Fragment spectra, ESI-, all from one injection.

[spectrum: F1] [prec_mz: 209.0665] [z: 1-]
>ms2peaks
	209.067	100 = precursor
	159.030	11 = C6H7O5- (CH6O2 lost)
	141.019	5 = C6H5O4- (CH8O3 lost)
	129.020	41 = C5H5O4- (C2H8O3 lost)
	115.040	1
	112.041	1
	111.009	8 = C5H3O3- (C2H10O4 lost)
	103.040	1
	101.024	2
	99.009	5 = C4H3O3-
	97.030	2
	89.025	6 = C3H5O3-
	87.045	1
	87.009	27 = C3H3O3-
	86.033	1
	85.029	88 = C4H5O2-
	84.022	4
	83.014	4 = C4H3O2-
	73.908	1
	73.029	4 = C3H5O2-
	71.014	7 = C3H3O2-
	68.998	1
	59.014	27 = C2H3O2-
	58.006	2
	57.034	26 = C3H5O-
	55.019	4 = C3H3O-
Interpretation: C7H13O7-; most likely C7H14O7 as [M-H]-. No structure assigned. Energy setting: 27.5.
Ranked candidates for C7H14O7 [M-H]-: 2,4,5,6-tetrahydroxy-3-methoxyhexanoic acid, COC(C(O)C(=O)O)C(O)C(O)CO (in silico) (0.12) | COC(CO)C(O)C(O)C(O)C(=O)O (in silico) (0.03) | none of these (0.85)

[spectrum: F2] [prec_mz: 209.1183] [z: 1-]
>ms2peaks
	209.118	100 = precursor
	191.108	25 = C12H15O2- (H2O lost)
	181.123	19 = C11H17O2- (CO lost)
	173.098	1
	165.128	21 = C11H17O- (CO2 lost)
	165.092	4 = C10H13O2- (C2H4O lost)
	163.113	4 = C11H15O- (CH2O2 lost)
	153.092	6 = C9H13O2- (C3H4O lost)
	147.118	3 = C11H15- (CH2O3 lost)
	137.098	1
	135.082	2 = C9H11O- (C3H6O2 lost)
	131.958	1
	121.102	1 = C9H13- (C3H4O3 lost)
	121.030	33 = C7H5O2- (C5H12O lost)
	120.022	2
	111.082	6 = C7H11O- (C5H6O2 lost)
	109.066	2 = C7H9O-
	108.058	1
	97.066	1 = C6H9O-
	96.960	1
	95.050	2 = C6H7O-
	93.034	2 = C6H5O-
	83.050	2 = C5H7O-
	71.050	4 = C4H7O-
	71.014	1
	69.035	22 = C4H5O-
	59.014	8 = C2H3O2-
	57.034	3 = C3H5O-
Interpretation: The ion is C12H17O3-. Energy setting: 27.5.

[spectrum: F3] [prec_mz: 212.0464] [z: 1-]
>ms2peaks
	212.046	15 = precursor
	169.060	2
	168.057	96 = C10H6N3- (CO2 lost)
	144.057	10
	143.045	1
	142.041	100
	141.046	7 = C9H5N2- (C2HNO2 lost)
	118.030	40 = C7H4NO- (C4H2N2O lost)
	117.046	11
	115.030	1
	92.025	16 = C4H2N3-
	65.014	2
Interpretation: C11H6N3O2-; most likely C11H7N3O2 as [M-H]-. No structure assigned. Energy setting: 27.5.
Ranked candidates for C11H7N3O2 [M-H]-: dazoquinast, O=C(O)c1cn2c(cnc3ccccc32)n1 (0.15) | none of these (0.85)

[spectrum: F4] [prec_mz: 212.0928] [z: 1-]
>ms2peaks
	212.093	33 = precursor
	180.870	1
	169.086	1
	168.103	7 = C9H14NO2- (CO2 lost)
	166.087	20 = C9H12NO2- (CH2O2 lost)
	153.043	1
	150.092	2
	141.092	2
	139.036	1
	130.088	2
	124.077	1
	112.040	2
	100.040	53 = C4H6NO2-
	98.025	10 = C4H4NO2-
	82.030	100 = C4H4NO-
	72.045	34 = C3H6NO-
	52.019	1
Interpretation: The ion is C10H14NO4-. Energy setting: 27.5.

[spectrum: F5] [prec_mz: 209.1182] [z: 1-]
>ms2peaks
	209.118	100 = precursor
	191.107	7 = C12H15O2- (H2O lost)
	181.123	1
	165.128	4 = C11H17O- (CO2 lost)
	164.983	1
	163.113	10 = C11H15O- (CH2O2 lost)
	147.118	1
	136.016	1
	135.081	2 = C9H11O- (C3H6O2 lost)
	127.001	1
	125.097	20 = C8H13O- (C4H4O2 lost)
	123.081	2 = C8H11O- (C4H6O2 lost)
	121.030	44 = C7H5O2- (C5H12O lost)
	120.022	3
	118.942	2
	112.041	1
	97.066	5 = C6H9O-
	96.960	2
	95.050	2
	92.998	2
	83.050	3 = C5H7O-
	83.014	24 = C4H3O2-
	81.034	3 = C5H5O-
	80.026	1
	61.988	3
	59.014	3 = C2H3O2-
	57.034	2 = C3H5O-
	55.019	2
Interpretation: The ion is C12H17O3-. Energy setting: 27.5.

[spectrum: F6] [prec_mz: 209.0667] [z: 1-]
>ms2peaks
	209.067	100 = precursor
	191.057	1
	173.104	3
	173.045	3
	159.030	12 = C6H7O5- (CH6O2 lost)
	141.019	5 = C6H5O4- (CH8O3 lost)
	133.014	3
	131.083	7
	129.019	42 = C5H5O4- (C2H8O3 lost)
	115.040	2
	115.004	2
	111.009	8 = C5H3O3- (C2H10O4 lost)
	101.025	4
	99.009	6 = C4H3O3-
	97.029	2
	89.025	6 = C3H5O3-
	87.045	1
	87.009	29 = C3H3O3-
	85.030	92 = C4H5O2-
	84.022	4
	83.014	4 = C4H3O2-
	75.009	1
	73.029	3
	71.014	11 = C3H3O2-
	69.034	2
	59.014	26 = C2H3O2-
	57.034	27 = C3H5O-
	55.019	4 = C3H3O-
Interpretation: C7H13O7-; most likely C7H14O7 as [M-H]-. No structure assigned. Energy setting: 27.5.
Ranked candidates for C7H14O7 [M-H]-: 2,4,5,6-tetrahydroxy-3-methoxyhexanoic acid, COC(C(O)C(=O)O)C(O)C(O)CO (in silico) (0.12) | COC(CO)C(O)C(O)C(O)C(=O)O (in silico) (0.03) | none of these (0.85)

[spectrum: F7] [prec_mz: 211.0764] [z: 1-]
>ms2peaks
	211.076	100 = precursor
	183.138	1
	169.066	19 = C12H9O- (C2H2O lost)
	167.086	7 = C13H11- (CO2 lost)
	165.071	1 = C13H9- (CH2O2 lost)
	152.063	1
	149.133	2
	141.867	1
	113.061	2
	95.014	1 = C5H3O2-
	92.050	2
	77.069	1
	65.039	1 = C5H5-
	59.014	1
Interpretation: The ion is C14H11O2-. Energy setting: 27.5.

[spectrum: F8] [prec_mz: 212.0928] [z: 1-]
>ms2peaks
	212.093	29 = precursor
	168.103	4
	166.087	20 = C9H12NO2- (CH2O2 lost)
	100.040	56 = C4H6NO2-
	98.025	11 = C4H4NO2-
	82.030	100 = C4H4NO-
	72.045	34 = C3H6NO-
	70.030	1
Interpretation: The ion is C10H14NO4-. Energy setting: 27.5.

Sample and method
Organism listed for the study: Stemona japonica
Mass spectrometer: Q Exactive
Dataset: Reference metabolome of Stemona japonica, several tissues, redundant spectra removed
